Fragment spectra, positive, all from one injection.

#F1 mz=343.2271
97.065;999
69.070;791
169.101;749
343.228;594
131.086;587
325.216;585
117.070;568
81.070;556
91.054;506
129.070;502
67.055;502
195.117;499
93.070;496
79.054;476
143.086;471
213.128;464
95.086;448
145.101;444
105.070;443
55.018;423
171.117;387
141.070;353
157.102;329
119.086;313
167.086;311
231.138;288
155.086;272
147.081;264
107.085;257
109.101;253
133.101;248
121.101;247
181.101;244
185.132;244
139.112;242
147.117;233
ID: Composition C22H31O3+; not identified further. Observed at 3.4 min.
Peak assignments: m/z 55.018 C3H3O+ | m/z 67.055 C5H7+ | m/z 69.070 C5H9+ | m/z 79.054 C6H7+ | m/z 81.070 C6H9+ | m/z 91.054 C7H7+ | m/z 93.070 C7H9+ | m/z 95.086 C7H11+ | m/z 97.065 C6H9O+ | m/z 105.070 C8H9+ | m/z 107.085 C8H11+ | m/z 109.101 C8H13+ | m/z 117.070 C9H9+ | m/z 119.086 C9H11+ | m/z 121.101 C9H13+ | m/z 129.070 C10H9+ | m/z 131.086 C10H11+ | m/z 133.101 C10H13+ | m/z 139.112 C9H15O+ | m/z 141.070 C11H9+ | m/z 143.086 C11H11+ | m/z 145.101 C11H13+ | m/z 147.081 C10H11O+ | m/z 147.117 C11H15+ | m/z 155.086 C12H11+ | m/z 157.102 C12H13+ | m/z 167.086 C13H11+ | m/z 169.101 C13H13+ | m/z 171.117 C13H15+ | m/z 181.101 C14H13+ | m/z 185.132 C14H17+ | m/z 195.117 C15H15+ | m/z 213.128 C15H17O+ | m/z 231.138 C15H19O2+ | m/z 325.216 C22H29O2+ (H2O lost) | m/z 343.228 C22H31O3+ precursor

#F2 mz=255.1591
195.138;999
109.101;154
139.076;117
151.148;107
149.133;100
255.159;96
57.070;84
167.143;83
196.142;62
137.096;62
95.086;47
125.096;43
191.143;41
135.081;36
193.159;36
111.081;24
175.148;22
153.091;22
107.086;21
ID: Composition C14H23O4+; not identified further. Observed at 3.4 min.
Peak assignments: m/z 57.070 C4H9+ | m/z 95.086 C7H11+ | m/z 109.101 C8H13+ | m/z 125.096 C8H13O+ | m/z 137.096 C9H13O+ | m/z 139.076 C8H11O2+ | m/z 149.133 C11H17+ | m/z 151.148 C11H19+ | m/z 167.143 C11H19O+ (C3H4O3 lost) | m/z 191.143 C13H19O+ (CH2O2 + H2O lost) | m/z 195.138 C12H19O2+ (C2H4O2 lost) | m/z 255.159 C14H23O4+ precursor

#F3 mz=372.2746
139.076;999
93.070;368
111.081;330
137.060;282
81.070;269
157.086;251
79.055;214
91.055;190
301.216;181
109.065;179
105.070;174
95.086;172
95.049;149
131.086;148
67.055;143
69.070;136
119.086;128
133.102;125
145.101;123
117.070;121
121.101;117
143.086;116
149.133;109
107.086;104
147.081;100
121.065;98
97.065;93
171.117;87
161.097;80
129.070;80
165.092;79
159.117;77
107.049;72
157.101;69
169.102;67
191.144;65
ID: C20H38NO5+; most likely C20H34O5 as [M+NH4]+. No structure assigned. Observed at 3.4 min.
Peak assignments: m/z 67.055 C5H7+ | m/z 69.070 C5H9+ | m/z 79.055 C6H7+ | m/z 81.070 C6H9+ | m/z 91.055 C7H7+ | m/z 93.070 C7H9+ | m/z 95.049 C6H7O+ | m/z 95.086 C7H11+ | m/z 97.065 C6H9O+ | m/z 105.070 C8H9+ | m/z 107.049 C7H7O+ | m/z 107.086 C8H11+ | m/z 109.065 C7H9O+ | m/z 111.081 C7H11O+ | m/z 117.070 C9H9+ | m/z 119.086 C9H11+ | m/z 121.065 C8H9O+ | m/z 121.101 C9H13+ | m/z 129.070 C10H9+ | m/z 131.086 C10H11+ | m/z 133.102 C10H13+ | m/z 137.060 C8H9O2+ | m/z 139.076 C8H11O2+ | m/z 143.086 C11H11+ | m/z 145.101 C11H13+ | m/z 147.081 C10H11O+ | m/z 149.133 C11H17+ | m/z 157.086 C8H13O3+ | m/z 157.101 C12H13+ | m/z 159.117 C12H15+ | m/z 161.097 C11H13O+ | m/z 165.092 C10H13O2+ | m/z 169.102 C13H13+ | m/z 171.117 C13H15+ | m/z 191.144 C13H19O+ | m/z 301.216 C20H29O2+ (H9NO3 lost)

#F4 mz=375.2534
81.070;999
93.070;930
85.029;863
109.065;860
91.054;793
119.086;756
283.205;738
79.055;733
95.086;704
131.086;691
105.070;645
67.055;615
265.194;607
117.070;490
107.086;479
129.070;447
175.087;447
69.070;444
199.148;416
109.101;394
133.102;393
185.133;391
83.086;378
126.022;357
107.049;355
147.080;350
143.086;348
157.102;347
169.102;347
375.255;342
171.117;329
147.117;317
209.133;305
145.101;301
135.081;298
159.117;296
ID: C23H35O4+; most likely C23H34O4 as [M+H]+. No structure assigned. Observed at 3.4 min.
Peak assignments: m/z 67.055 C5H7+ | m/z 69.070 C5H9+ | m/z 79.055 C6H7+ | m/z 81.070 C6H9+ | m/z 83.086 C6H11+ | m/z 85.029 C4H5O2+ | m/z 91.054 C7H7+ | m/z 93.070 C7H9+ | m/z 95.086 C7H11+ | m/z 105.070 C8H9+ | m/z 107.049 C7H7O+ | m/z 107.086 C8H11+ | m/z 109.065 C7H9O+ | m/z 109.101 C8H13+ | m/z 117.070 C9H9+ | m/z 119.086 C9H11+ | m/z 129.070 C10H9+ | m/z 131.086 C10H11+ | m/z 133.102 C10H13+ | m/z 135.081 C9H11O+ | m/z 143.086 C11H11+ | m/z 145.101 C11H13+ | m/z 147.080 C10H11O+ | m/z 147.117 C11H15+ | m/z 157.102 C12H13+ | m/z 159.117 C12H15+ | m/z 169.102 C13H13+ | m/z 171.117 C13H15+ | m/z 185.133 C14H17+ | m/z 199.148 C15H19+ | m/z 265.194 C20H25+ | m/z 283.205 C20H27O+ (C3H8O3 lost) | m/z 375.255 C23H35O4+ precursor

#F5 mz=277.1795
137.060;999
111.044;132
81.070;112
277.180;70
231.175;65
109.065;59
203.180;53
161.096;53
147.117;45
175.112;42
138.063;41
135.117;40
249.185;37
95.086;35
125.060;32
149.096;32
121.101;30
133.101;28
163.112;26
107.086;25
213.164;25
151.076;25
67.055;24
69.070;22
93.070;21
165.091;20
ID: Composition C17H25O3+; not identified further. Observed at 3.5 min.
Peak assignments: m/z 81.070 C6H9+ | m/z 109.065 C7H9O+ | m/z 111.044 C6H7O2+ | m/z 137.060 C8H9O2+ | m/z 147.117 C11H15+ | m/z 161.096 C11H13O+ | m/z 175.112 C12H15O+ | m/z 203.180 C15H23+ (C2H2O3 lost) | m/z 231.175 C16H23O+ (CH2O2 lost) | m/z 277.180 C17H25O3+ precursor

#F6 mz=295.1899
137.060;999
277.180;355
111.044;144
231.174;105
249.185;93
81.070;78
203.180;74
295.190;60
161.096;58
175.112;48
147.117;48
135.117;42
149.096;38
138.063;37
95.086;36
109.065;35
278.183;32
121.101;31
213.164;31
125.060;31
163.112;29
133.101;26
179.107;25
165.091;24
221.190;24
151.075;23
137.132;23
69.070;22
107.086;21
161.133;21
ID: Composition C17H27O4+; not identified further. Observed at 3.5 min.
Peak assignments: m/z 81.070 C6H9+ | m/z 111.044 C6H7O2+ | m/z 135.117 C10H15+ | m/z 137.060 C8H9O2+ | m/z 147.117 C11H15+ | m/z 161.096 C11H13O+ | m/z 175.112 C12H15O+ | m/z 203.180 C15H23+ (C2H4O4 lost) | m/z 231.174 C16H23O+ (CH2O2 + H2O lost) | m/z 249.185 C16H25O2+ (CH2O2 lost) | m/z 277.180 C17H25O3+ (H2O lost) | m/z 295.190 C17H27O4+ precursor

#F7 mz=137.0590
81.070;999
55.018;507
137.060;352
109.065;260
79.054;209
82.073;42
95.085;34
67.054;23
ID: Composition C8H9O2+; not identified further. Observed at 3.5 min.
Peak assignments: m/z 55.018 C3H3O+ (C5H6O lost) | m/z 79.054 C6H7+ (C2H2O2 lost) | m/z 81.070 C6H9+ (C2O2 lost) | m/z 109.065 C7H9O+ (CO lost) | m/z 137.060 C8H9O2+ precursor

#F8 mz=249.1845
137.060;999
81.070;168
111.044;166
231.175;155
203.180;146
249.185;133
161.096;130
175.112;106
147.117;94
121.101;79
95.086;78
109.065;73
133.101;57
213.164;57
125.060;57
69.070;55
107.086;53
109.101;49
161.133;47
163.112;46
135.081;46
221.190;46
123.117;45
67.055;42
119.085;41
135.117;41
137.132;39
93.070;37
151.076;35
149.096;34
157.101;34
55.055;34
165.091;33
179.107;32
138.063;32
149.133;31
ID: Composition C16H25O2+; not identified further. Observed at 3.5 min.
Peak assignments: m/z 67.055 C5H7+ | m/z 69.070 C5H9+ | m/z 81.070 C6H9+ | m/z 95.086 C7H11+ | m/z 107.086 C8H11+ | m/z 109.065 C7H9O+ | m/z 109.101 C8H13+ | m/z 111.044 C6H7O2+ | m/z 119.085 C9H11+ | m/z 121.101 C9H13+ | m/z 123.117 C9H15+ | m/z 125.060 C7H9O2+ | m/z 133.101 C10H13+ | m/z 135.081 C9H11O+ | m/z 135.117 C10H15+ | m/z 137.060 C8H9O2+ | m/z 147.117 C11H15+ | m/z 161.096 C11H13O+ (C5H12O lost) | m/z 161.133 C12H17+ (C4H8O2 lost) | m/z 163.112 C11H15O+ (C5H10O lost) | m/z 175.112 C12H15O+ (C4H10O lost) | m/z 203.180 C15H23+ (CH2O2 lost) | m/z 213.164 C16H21+ (2 H2O lost) | m/z 221.190 C15H25O+ (CO lost) | m/z 231.175 C16H23O+ (H2O lost) | m/z 249.185 C16H25O2+ precursor

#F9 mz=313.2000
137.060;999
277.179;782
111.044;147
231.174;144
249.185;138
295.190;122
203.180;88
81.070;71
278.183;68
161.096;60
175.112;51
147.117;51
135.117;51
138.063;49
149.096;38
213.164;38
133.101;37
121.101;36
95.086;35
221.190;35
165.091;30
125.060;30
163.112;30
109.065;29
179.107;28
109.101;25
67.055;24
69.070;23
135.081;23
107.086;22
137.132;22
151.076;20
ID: Composition C17H29O5+; not identified further. Observed at 3.5 min.
Peak assignments: m/z 81.070 C6H9+ | m/z 111.044 C6H7O2+ | m/z 135.117 C10H15+ | m/z 137.060 C8H9O2+ | m/z 147.117 C11H15+ | m/z 161.096 C11H13O+ | m/z 203.180 C15H23+ | m/z 231.174 C16H23O+ (CH6O4 lost) | m/z 249.185 C16H25O2+ (CH2O2 + H2O lost) | m/z 277.179 C17H25O3+ (2 H2O lost) | m/z 295.190 C17H27O4+ (H2O lost)

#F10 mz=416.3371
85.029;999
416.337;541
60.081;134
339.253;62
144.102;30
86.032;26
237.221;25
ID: Fragments are those of a acylcarnitine. Mass fits CAR 16:0;O, C23H45NO5, as [M+H]+. Observed at 3.5 min.
Peak assignments: m/z 60.081 C3H10N+ | m/z 85.029 C4H5O2+ | m/z 339.253 C20H35O4+ (C3H11NO lost) | m/z 416.337 C23H46NO5+ precursor

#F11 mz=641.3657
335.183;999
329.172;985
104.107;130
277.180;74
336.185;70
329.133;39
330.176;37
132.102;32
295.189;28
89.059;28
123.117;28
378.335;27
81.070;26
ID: Unassigned. Observed at 3.5 min.

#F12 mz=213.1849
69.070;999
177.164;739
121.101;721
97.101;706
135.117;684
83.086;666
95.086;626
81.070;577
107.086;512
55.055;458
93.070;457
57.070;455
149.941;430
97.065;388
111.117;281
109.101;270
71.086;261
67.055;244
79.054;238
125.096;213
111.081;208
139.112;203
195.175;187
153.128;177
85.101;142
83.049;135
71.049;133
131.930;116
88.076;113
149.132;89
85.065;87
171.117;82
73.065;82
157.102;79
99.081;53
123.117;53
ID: Composition C13H25O2+; not identified further. Observed at 3.5 min.
Candidates, with the chance of each: 13-Hydroxytridecanoic acid, O=C(O)CCCCCCCCCCCCO as [M+H-H2O]+: 0.04 | delta-Tridecalactone, CCCCCCCCC1CCCC(=O)O1 as [M+H]+: 0.04 | 8-hydroxytridecanoic acid, CCCCCC(O)CCCCCCC(=O)O as [M+H-H2O]+: 0.03 | not listed: 0.89
Peak assignments: m/z 55.055 C4H7+ | m/z 57.070 C4H9+ | m/z 67.055 C5H7+ | m/z 69.070 C5H9+ | m/z 71.049 C4H7O+ | m/z 71.086 C5H11+ | m/z 73.065 C4H9O+ | m/z 79.054 C6H7+ | m/z 81.070 C6H9+ | m/z 83.049 C5H7O+ | m/z 83.086 C6H11+ | m/z 85.065 C5H9O+ | m/z 85.101 C6H13+ | m/z 93.070 C7H9+ | m/z 95.086 C7H11+ | m/z 97.065 C6H9O+ | m/z 97.101 C7H13+ | m/z 99.081 C6H11O+ | m/z 107.086 C8H11+ | m/z 109.101 C8H13+ | m/z 111.081 C7H11O+ | m/z 111.117 C8H15+ | m/z 123.117 C9H15+ (C4H10O2 lost) | m/z 125.096 C8H13O+ (C5H12O lost) | m/z 135.117 C10H15+ (C3H10O2 lost) | m/z 139.112 C9H15O+ (C4H10O lost) | m/z 149.132 C11H17+ (C2H8O2 lost) | m/z 153.128 C10H17O+ (C3H8O lost) | m/z 177.164 C13H21+ (2 H2O lost) | m/z 195.175 C13H23O+ (H2O lost)

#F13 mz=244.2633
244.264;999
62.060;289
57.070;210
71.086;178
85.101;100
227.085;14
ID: Composition C15H34NO+; not identified further. Observed at 3.5 min.
Peak assignments: m/z 57.070 C4H9+ | m/z 62.060 C2H8NO+ | m/z 71.086 C5H11+ | m/z 85.101 C6H13+ | m/z 244.264 C15H34NO+ precursor

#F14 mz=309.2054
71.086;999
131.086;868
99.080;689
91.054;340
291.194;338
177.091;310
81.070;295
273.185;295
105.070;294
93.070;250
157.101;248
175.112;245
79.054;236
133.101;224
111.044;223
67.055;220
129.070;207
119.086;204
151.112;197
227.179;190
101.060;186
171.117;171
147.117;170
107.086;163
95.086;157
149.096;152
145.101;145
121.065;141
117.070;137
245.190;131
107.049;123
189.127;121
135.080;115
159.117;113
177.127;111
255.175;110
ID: Composition C18H29O4+; not identified further. Observed at 3.6 min.
Candidates for C18H30O5 [M+H-H2O]+, with the chance of each: CCCCCC(=O)CCC1C(O)CC(O)C1CC=CCC(=O)O: 0.22 | not listed: 0.78
Peak assignments: m/z 67.055 C5H7+ | m/z 71.086 C5H11+ | m/z 79.054 C6H7+ | m/z 81.070 C6H9+ | m/z 91.054 C7H7+ | m/z 93.070 C7H9+ | m/z 95.086 C7H11+ | m/z 99.080 C6H11O+ | m/z 101.060 C5H9O2+ | m/z 105.070 C8H9+ | m/z 107.049 C7H7O+ | m/z 107.086 C8H11+ | m/z 111.044 C6H7O2+ | m/z 117.070 C9H9+ | m/z 119.086 C9H11+ | m/z 121.065 C8H9O+ | m/z 129.070 C10H9+ | m/z 131.086 C10H11+ | m/z 133.101 C10H13+ | m/z 135.080 C9H11O+ | m/z 145.101 C11H13+ | m/z 147.117 C11H15+ | m/z 149.096 C10H13O+ | m/z 151.112 C10H15O+ | m/z 157.101 C12H13+ | m/z 159.117 C12H15+ | m/z 175.112 C12H15O+ | m/z 177.091 C11H13O2+ | m/z 177.127 C12H17O+ | m/z 189.127 C13H17O+ | m/z 227.179 C17H23+ (CH6O4 lost) | m/z 245.190 C17H25O+ (CH2O2 + H2O lost) | m/z 255.175 C18H23O+ (3 H2O lost) | m/z 273.185 C18H25O2+ (2 H2O lost)

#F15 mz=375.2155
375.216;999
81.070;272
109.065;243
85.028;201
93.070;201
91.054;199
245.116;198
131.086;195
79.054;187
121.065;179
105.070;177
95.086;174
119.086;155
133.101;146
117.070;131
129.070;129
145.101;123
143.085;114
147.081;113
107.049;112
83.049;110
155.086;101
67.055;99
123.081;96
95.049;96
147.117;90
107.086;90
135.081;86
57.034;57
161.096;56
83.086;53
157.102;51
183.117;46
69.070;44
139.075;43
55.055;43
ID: Composition C22H31O5+; not identified further. Observed at 3.6 min.
Peak assignments: m/z 55.055 C4H7+ | m/z 57.034 C3H5O+ | m/z 67.055 C5H7+ | m/z 69.070 C5H9+ | m/z 79.054 C6H7+ | m/z 81.070 C6H9+ | m/z 83.049 C5H7O+ | m/z 83.086 C6H11+ | m/z 85.028 C4H5O2+ | m/z 91.054 C7H7+ | m/z 93.070 C7H9+ | m/z 95.049 C6H7O+ | m/z 95.086 C7H11+ | m/z 105.070 C8H9+ | m/z 107.049 C7H7O+ | m/z 107.086 C8H11+ | m/z 109.065 C7H9O+ | m/z 117.070 C9H9+ | m/z 119.086 C9H11+ | m/z 121.065 C8H9O+ | m/z 123.081 C8H11O+ | m/z 129.070 C10H9+ | m/z 131.086 C10H11+ | m/z 133.101 C10H13+ | m/z 135.081 C9H11O+ | m/z 139.075 C8H11O2+ | m/z 143.085 C11H11+ | m/z 145.101 C11H13+ | m/z 147.081 C10H11O+ | m/z 147.117 C11H15+ | m/z 155.086 C12H11+ | m/z 157.102 C12H13+ | m/z 161.096 C11H13O+ | m/z 183.117 C14H15+ | m/z 375.216 C22H31O5+ precursor

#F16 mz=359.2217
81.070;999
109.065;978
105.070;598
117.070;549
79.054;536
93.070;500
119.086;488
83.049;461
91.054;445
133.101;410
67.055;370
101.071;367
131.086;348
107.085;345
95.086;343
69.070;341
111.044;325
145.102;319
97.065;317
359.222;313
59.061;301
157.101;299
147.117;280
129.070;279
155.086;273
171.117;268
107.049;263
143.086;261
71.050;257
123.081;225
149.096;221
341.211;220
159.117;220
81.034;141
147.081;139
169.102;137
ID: C22H31O4+; most likely C22H30O4 as [M+H]+. No structure assigned. Observed at 3.6 min.
Candidates for C22H30O4 [M+H]+, with the chance of each: Canrenoic acid, CC12CCC(=O)C=C1C=CC1C2CCC2(C)C1CCC2(O)CCC(=O)O: 0.18 | not listed: 0.82
Peak assignments: m/z 67.055 C5H7+ | m/z 69.070 C5H9+ | m/z 71.050 C4H7O+ | m/z 79.054 C6H7+ | m/z 81.034 C5H5O+ | m/z 81.070 C6H9+ | m/z 83.049 C5H7O+ | m/z 91.054 C7H7+ | m/z 93.070 C7H9+ | m/z 95.086 C7H11+ | m/z 97.065 C6H9O+ | m/z 105.070 C8H9+ | m/z 107.049 C7H7O+ | m/z 107.085 C8H11+ | m/z 109.065 C7H9O+ | m/z 111.044 C6H7O2+ | m/z 117.070 C9H9+ | m/z 119.086 C9H11+ | m/z 123.081 C8H11O+ | m/z 129.070 C10H9+ | m/z 131.086 C10H11+ | m/z 133.101 C10H13+ | m/z 143.086 C11H11+ | m/z 145.102 C11H13+ | m/z 147.081 C10H11O+ | m/z 147.117 C11H15+ | m/z 149.096 C10H13O+ | m/z 155.086 C12H11+ | m/z 157.101 C12H13+ | m/z 159.117 C12H15+ | m/z 169.102 C13H13+ | m/z 171.117 C13H15+ | m/z 341.211 C22H29O3+ (H2O lost) | m/z 359.222 C22H31O4+ precursor

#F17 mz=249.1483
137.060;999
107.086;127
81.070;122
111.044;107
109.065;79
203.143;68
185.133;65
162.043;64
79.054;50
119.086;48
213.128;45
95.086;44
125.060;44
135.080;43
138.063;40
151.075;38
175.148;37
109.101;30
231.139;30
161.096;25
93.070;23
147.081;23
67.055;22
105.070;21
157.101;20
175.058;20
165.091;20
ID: Composition C15H21O3+; not identified further. Observed at 3.6 min.
Peak assignments: m/z 79.054 C6H7+ | m/z 81.070 C6H9+ | m/z 95.086 C7H11+ | m/z 107.086 C8H11+ | m/z 109.065 C7H9O+ | m/z 111.044 C6H7O2+ | m/z 119.086 C9H11+ | m/z 125.060 C7H9O2+ | m/z 135.080 C9H11O+ | m/z 137.060 C8H9O2+ | m/z 185.133 C14H17+ (CH2O2 + H2O lost) | m/z 203.143 C14H19O+ (CH2O2 lost) | m/z 213.128 C15H17O+ (2 H2O lost)

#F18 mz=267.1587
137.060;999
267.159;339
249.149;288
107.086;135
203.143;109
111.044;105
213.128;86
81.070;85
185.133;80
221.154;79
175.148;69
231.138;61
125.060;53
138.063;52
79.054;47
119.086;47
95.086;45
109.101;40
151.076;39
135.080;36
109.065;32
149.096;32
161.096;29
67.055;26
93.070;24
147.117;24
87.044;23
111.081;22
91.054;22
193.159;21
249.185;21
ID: Composition C15H23O4+; not identified further. Observed at 3.6 min.
Peak assignments: m/z 79.054 C6H7+ | m/z 81.070 C6H9+ | m/z 95.086 C7H11+ | m/z 107.086 C8H11+ | m/z 109.101 C8H13+ | m/z 111.044 C6H7O2+ | m/z 119.086 C9H11+ | m/z 125.060 C7H9O2+ | m/z 137.060 C8H9O2+ | m/z 175.148 C13H19+ (C2H4O4 lost) | m/z 185.133 C14H17+ (CH6O4 lost) | m/z 203.143 C14H19O+ (CH2O2 + H2O lost) | m/z 213.128 C15H17O+ (3 H2O lost) | m/z 221.154 C14H21O2+ (CH2O2 lost) | m/z 231.138 C15H19O2+ (2 H2O lost) | m/z 249.149 C15H21O3+ (H2O lost) | m/z 267.159 C15H23O4+ precursor

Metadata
Source given for the study: environmental samples
Instrument: Q Exactive
Preparation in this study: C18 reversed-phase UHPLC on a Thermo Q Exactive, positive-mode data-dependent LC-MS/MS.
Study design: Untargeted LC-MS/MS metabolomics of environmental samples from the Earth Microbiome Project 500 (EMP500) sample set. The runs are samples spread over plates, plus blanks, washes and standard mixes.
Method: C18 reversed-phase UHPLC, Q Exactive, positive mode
Project: EMP 500 Metabolomics
